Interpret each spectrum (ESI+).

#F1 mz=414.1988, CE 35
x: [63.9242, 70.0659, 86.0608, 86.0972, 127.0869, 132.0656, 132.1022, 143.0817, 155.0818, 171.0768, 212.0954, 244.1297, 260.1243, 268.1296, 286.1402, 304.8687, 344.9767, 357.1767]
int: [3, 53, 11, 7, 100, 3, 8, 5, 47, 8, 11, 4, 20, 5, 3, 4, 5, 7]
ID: Ion C17H28N5O7+, likely [M+H]+ of C17H27N5O7; structure open. Likely class: Polypeptides. Elutes at 376 s.
Ranked candidates for C17H27N5O7 [M+H]+: CC(NC(=O)CNC(=O)C1CC(O)CN1C(=O)C1CCCN1C(=O)CN)C(=O)O (in silico), p=14% | not listed, p=86%
Assigned peaks: 268.1296 C12H18N3O4+ | 260.1243 C10H18N3O5+ | 212.0954 C13H12N2O+• | 171.0768 C7H11N2O3+ | 155.0818 C7H11N2O2+ | 143.0817 C6H11N2O2+ | 132.1022 C6H14NO2+ | 127.0869 C6H11N2O+ | 86.0972 C5H12N+ | 86.0608 C4H8NO+ | 70.0659 C4H8N+

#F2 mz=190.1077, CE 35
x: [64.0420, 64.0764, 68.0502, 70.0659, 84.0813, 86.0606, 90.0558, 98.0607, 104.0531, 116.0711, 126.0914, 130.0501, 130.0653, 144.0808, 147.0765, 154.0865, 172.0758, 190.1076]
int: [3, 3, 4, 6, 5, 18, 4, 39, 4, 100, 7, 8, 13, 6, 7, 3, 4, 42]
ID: Ion formula C8H16NO4+; adduct and structure open. Likely class: Carboxylic acids and derivatives. Elutes at 376 s.
Assigned peaks: 190.1076 C8H16NO4+ precursor | 130.0501 C5H8NO3+ (loss of C3H8O) | 126.0914 C7H12NO+ (loss of CH2O2 + H2O) | 116.0711 C5H10NO2+ (loss of C3H6O2) | 98.0607 C5H8NO+ (loss of C3H8O3) | 86.0606 C4H8NO+ | 84.0813 C5H10N+ | 70.0659 C4H8N+

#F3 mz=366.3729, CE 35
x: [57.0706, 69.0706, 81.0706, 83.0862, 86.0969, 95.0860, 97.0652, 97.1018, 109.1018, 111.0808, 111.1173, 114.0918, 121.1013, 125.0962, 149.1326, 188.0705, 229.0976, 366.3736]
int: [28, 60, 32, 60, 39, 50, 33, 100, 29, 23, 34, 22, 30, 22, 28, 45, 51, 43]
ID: Ion formula probably C24H48NO+. Elutes at 376 s.
Assigned peaks: 366.3736 C24H48NO+ precursor | 149.1326 C11H17+ | 125.0962 C8H13O+ | 121.1013 C9H13+ | 114.0918 C6H12NO+ | 111.1173 C8H15+ | 111.0808 C7H11O+ | 109.1018 C8H13+ | 97.1018 C7H13+ | 97.0652 C6H9O+ | 95.0860 C7H11+ | 86.0969 C5H12N+ | 83.0862 C6H11+ | 81.0706 C6H9+ | 69.0706 C5H9+ | 57.0706 C4H9+

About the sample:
Species: Bacteroides thetaiotaomicron
MS platform: Thermo Q-Exactive HF
Preparation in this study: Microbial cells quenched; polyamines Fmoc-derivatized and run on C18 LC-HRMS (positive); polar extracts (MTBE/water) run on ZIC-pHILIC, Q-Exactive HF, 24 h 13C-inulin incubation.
This injection: treatment: 13C-labelled inulin tracer; method: HILIC-HRMS; material: microbial cells; strain: ATCC 29148; time: 24 h
Data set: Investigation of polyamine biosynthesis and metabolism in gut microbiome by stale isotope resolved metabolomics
